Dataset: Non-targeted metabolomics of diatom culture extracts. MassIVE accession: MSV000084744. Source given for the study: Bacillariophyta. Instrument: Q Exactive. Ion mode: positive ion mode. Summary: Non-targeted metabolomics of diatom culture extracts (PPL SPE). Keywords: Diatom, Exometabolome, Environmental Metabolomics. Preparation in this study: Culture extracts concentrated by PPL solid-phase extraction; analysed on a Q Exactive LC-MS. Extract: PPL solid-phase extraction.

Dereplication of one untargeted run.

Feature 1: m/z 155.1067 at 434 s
109.101 / 100.0 <C8H13+ loss of CH2O2>; 155.106 / 38.7 <precursor>; 137.096 / 24.0 <C9H13O+ loss of H2O>; 113.060 / 8.9 <C6H9O2+ loss of C3H6>; 81.070 / 4.7 <C6H9+ loss of C3H6O2>; 95.049 / 3.9; 95.086 / 3.9; 99.081 / 3.5
C9H15O2+; most likely C9H14O2 as [M+H]+. No structure assigned. Estimated probability 0.97.
Possible structures for C9H14O2 [M+H]+ (probability): 2-nonen-4-olide, CCCCCC1C=CC(=O)O1, p=0.43; 2-butan-2-yl-2,3-dihydropyran-6-one, CCC(C)C1CC=CC(=O)O1, p=0.05; 2-butyl-3-methyl-2H-furan-5-one, CCCCC1OC(=O)C=C1C, p=0.03; none of these, p=0.49

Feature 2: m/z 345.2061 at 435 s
167.107 / 100.0 <C10H15O2+ loss of C11H14O2>; 345.206 / 51.4 <precursor>; 121.101 / 50.8; 95.050 / 41.9 <C6H7O+>; 247.133 / 34.3 <C15H19O3+ loss of C6H10O>; 233.153 / 31.2 <C15H21O2+ loss of C6H8O2>; 83.050 / 29.4 <C5H7O+>; 149.096 / 27.6; 93.070 / 24.4 <C7H9+>; 327.195 / 24.2 <C21H27O3+ loss of H2O>; 123.044 / 22.9 <C7H7O2+>; 145.101 / 21.2; 159.080 / 19.9 <C11H11O+ loss of C10H18O3>; 107.086 / 19.4 <C8H11+>; 327.158 / 18.8; 173.096 / 18.0 <C12H13O+ loss of C9H16O3>; 119.086 / 16.5 <C9H11+>; 215.143 / 16.3 <C15H19O+ loss of C6H10O3>; 257.153 / 16.1 <C17H21O2+ loss of C4H8O2>; 157.101 / 14.9 <C12H13+ loss of C9H16O4>; 105.070 / 14.8 <C8H9+>; 131.086 / 14.4 <C10H11+>; 301.179 / 14.2 <C19H25O3+ loss of C2H4O>; 171.117 / 14.2 <C13H15+ loss of C8H14O4>; 135.080 / 14.1; 133.101 / 13.9; 173.132 / 13.8 <C13H17+ loss of C8H12O4>; 161.096 / 13.5 <C11H13O+ loss of C10H16O3>
Ion formula C21H29O4+; adduct and structure open. Estimated probability 1.00.

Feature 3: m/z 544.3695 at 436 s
117.055 / 100.0 <C5H9O3+>; 131.070 / 46.3 <C6H11O3+>; 103.076 / 20.0 <C5H11O2+>; 89.060 / 8.1 <C4H9O2+>; 147.102 / 7.5 <C7H15O3+>; 175.097 / 6.6 <C8H15O4+>; 101.060 / 6.3 <C5H9O2+>; 242.105 / 4.5; 243.110 / 4.0; 161.117 / 3.8; 87.045 / 3.4; 117.091 / 3.0; 167.107 / 2.6; 205.144 / 2.4; 95.050 / 2.3; 133.086 / 2.2; 233.138 / 2.1
C25H54NO11+; most likely C25H50O11 as [M+NH4]+. No structure assigned. Estimated probability 0.99.

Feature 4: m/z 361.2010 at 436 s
127.039 / 100.0 <C6H7O3+>; 361.201 / 99.1 <precursor>; 83.050 / 83.3 <C5H7O+>; 153.091 / 71.2 <C9H13O2+>; 273.184 / 70.3 <C18H25O2+ loss of C3H4O3>; 301.144 / 61.8 <C18H21O4+ loss of C3H8O>; 149.096 / 61.8; 107.086 / 56.7 <C8H11+>; 157.101 / 53.7 <C12H13+>; 95.050 / 47.9 <C6H7O+>; 159.080 / 47.2 <C11H11O+>; 311.163 / 46.5; 93.070 / 45.9 <C7H9+>; 125.096 / 45.8 <C8H13O+>; 135.080 / 45.7; 119.086 / 44.5 <C9H11+>; 257.117 / 44.3 <C16H17O3+ loss of C5H12O2>; 329.141 / 43.5; 121.101 / 43.1; 147.080 / 42.7 <C10H11O+>; 199.112 / 42.2 <C14H15O+ loss of C7H14O4>; 201.127 / 41.8 <C14H17O+ loss of C7H12O4>; 111.081 / 41.7 <C7H11O+>; 161.096 / 41.4 <C11H13O+>; 189.127 / 41.4 <C13H17O+ loss of C8H12O4>; 137.096 / 40.7 <C9H13O+>; 131.086 / 39.9 <C10H11+>; 343.191 / 38.9 <C21H27O4+ loss of H2O>
Ion formula C21H29O5+; adduct and structure open. Estimated probability 1.00.

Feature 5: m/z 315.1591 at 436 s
315.159 / 100.0 <precursor>; 297.149 / 66.0 <C19H21O3+ loss of H2O>; 149.096 / 37.4; 187.112 / 32.2 <C13H15O+ loss of C6H8O3>; 113.024 / 30.8 <C5H5O3+>; 121.101 / 29.6; 135.080 / 29.0; 255.138 / 28.1 <C17H19O2+ loss of C2H4O2>; 179.070 / 25.2 <C10H11O3+ loss of C9H12O>; 269.153 / 22.7 <C18H21O2+ loss of CH2O2>; 159.117 / 19.5 <C12H15+ loss of C7H8O4>; 83.050 / 19.1 <C5H7O+>; 161.060 / 18.9 <C10H9O2+ loss of C9H14O2>; 107.086 / 18.5 <C8H11+>; 121.065 / 17.7 <C8H9O+ loss of C11H14O3>; 145.101 / 17.2; 109.065 / 16.7 <C7H9O+>; 185.096 / 15.8 <C13H13O+ loss of C6H10O3>; 157.101 / 15.8 <C12H13+ loss of C7H10O4>; 173.096 / 15.8 <C12H13O+ loss of C7H10O3>; 161.096 / 15.4 <C11H13O+ loss of C8H10O3>; 105.070 / 15.0 <C8H9+>; 259.096 / 14.8 <C15H15O4+ loss of C4H8>; 95.050 / 14.7 <C6H7O+>; 213.091 / 14.3 <C14H13O2+ loss of C5H10O2>; 81.070 / 13.5 <C6H9+>; 119.086 / 13.5 <C9H11+ loss of C10H12O4>; 93.070 / 13.3 <C7H9+>
Ion formula C19H23O4+; adduct and structure open. Estimated probability 1.00.

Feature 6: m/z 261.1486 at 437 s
95.050 / 100.0 <C6H7O+ loss of C10H14O2>; 261.148 / 96.6 <precursor>; 205.086 / 47.1 <C12H13O3+ loss of C4H8>; 137.096 / 44.2 <C9H13O+ loss of C7H8O2>; 200.082 / 36.1; 229.158 / 35.6; 174.103 / 35.5; 201.127 / 32.7 <C14H17O+ loss of C2H4O2>; 243.138 / 30.1 <C16H19O2+ loss of H2O>; 211.148 / 29.3; 139.112 / 28.6 <C9H15O+ loss of C7H6O2>; 123.044 / 23.2 <C7H7O2+ loss of C9H14O>; 196.124 / 21.9 <C15H16+•>; 215.143 / 21.9 <C15H19O+ loss of CH2O2>; 159.080 / 19.9 <C11H11O+ loss of C5H10O2>; 145.101 / 19.3; 151.075 / 18.7 <C9H11O2+ loss of C7H10O>; 187.112 / 18.4 <C13H15O+ loss of C3H6O2>; 173.096 / 17.9 <C12H13O+ loss of C4H8O2>; 131.085 / 14.6 <C10H11+ loss of C6H10O3>; 177.091 / 14.1 <C11H13O2+ loss of C5H8O>; 169.101 / 13.8 <C13H13+ loss of C3H8O3>; 161.096 / 13.3 <C11H13O+ loss of C5H8O2>; 203.106 / 13.0 <C13H15O2+ loss of C3H6O>; 159.117 / 12.7 <C12H15+ loss of C4H6O3>; 135.080 / 12.6; 119.086 / 12.3 <C9H11+ loss of C7H10O3>; 109.101 / 12.1 <C8H13+ loss of C8H8O3>
Ion formula C16H21O3+; adduct and structure open. Estimated probability 1.00.

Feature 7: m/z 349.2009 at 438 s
135.080 / 100.0; 163.075 / 94.6 <C10H11O2+ loss of C10H18O3>; 287.164 / 77.1 <C18H23O3+ loss of C2H6O2>; 97.065 / 68.8 <C6H9O+>; 141.091 / 65.0 <C8H13O2+>; 107.086 / 52.9 <C8H11+>; 201.127 / 47.6 <C14H17O+ loss of C6H12O4>; 95.086 / 40.3 <C7H11+>; 83.050 / 34.5 <C5H7O+>; 123.081 / 33.9; 139.075 / 32.1 <C8H11O2+>; 181.086 / 31.5 <C10H13O3+ loss of C10H16O2>; 121.065 / 30.3 <C8H9O+>; 95.050 / 27.7 <C6H7O+>; 109.065 / 25.4 <C7H9O+>; 81.070 / 24.4 <C6H9+>; 121.101 / 22.9; 185.081 / 21.8 <C9H13O4+ loss of C11H16O>; 219.138 / 21.6 <C14H19O2+ loss of C6H10O3>; 177.091 / 21.0 <C11H13O2+ loss of C9H16O3>; 167.070 / 20.7 <C9H11O3+ loss of C11H18O2>; 109.101 / 20.3 <C8H13+>; 125.096 / 20.3 <C8H13O+>; 331.190 / 20.0 <C20H27O4+ loss of H2O>; 189.091 / 19.7 <C12H13O2+ loss of C8H16O3>; 217.122 / 19.4 <C14H17O2+ loss of C6H12O3>; 149.096 / 19.3; 147.080 / 19.2 <C10H11O+>
Ion formula C20H29O5+; adduct and structure open. Estimated probability 1.00.

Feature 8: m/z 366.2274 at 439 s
331.190 / 100.0 <C20H27O4+ loss of H2O + NH3>; 181.086 / 89.8 <C10H13O3+ loss of C10H19NO2>; 163.075 / 62.3 <C10H11O2+>; 112.112 / 58.4; 349.201 / 49.3 <C20H29O5+ loss of NH3>; 125.096 / 47.7 <C8H13O+>; 221.117 / 45.4 <C13H17O3+ loss of C7H15NO2>; 313.179 / 45.3; 121.065 / 45.1 <C8H9O+>; 107.086 / 43.8 <C8H11+>; 81.070 / 40.7 <C6H9+>; 195.101 / 39.4 <C11H15O3+ loss of C9H17NO2>; 291.159 / 36.7 <C17H23O4+ loss of C3H9NO>; 121.101 / 35.7; 135.080 / 32.3; 189.091 / 31.7 <C12H13O2+ loss of C8H19NO3>; 273.148 / 30.9 <C17H21O3+ loss of C3H11NO2>; 247.133 / 28.4 <C15H19O3+ loss of C5H13NO2>; 239.127 / 28.2 <C13H19O4+ loss of C7H13NO>; 109.065 / 25.3 <C7H9O+>; 149.060 / 24.8 <C9H9O2+>; 251.127 / 24.5 <C14H19O4+ loss of C6H13NO>; 107.049 / 22.8 <C7H7O+>; 255.138 / 22.4 <C17H19O2+ loss of C3H13NO3>; 147.080 / 20.1 <C10H11O+>; 97.065 / 19.9 <C6H9O+>; 233.117 / 18.0 <C14H17O3+ loss of C6H15NO2>; 207.101 / 17.8 <C12H15O3+ loss of C8H17NO2>
Ion formula C20H32NO5+; adduct and structure open. Estimated probability 1.00.
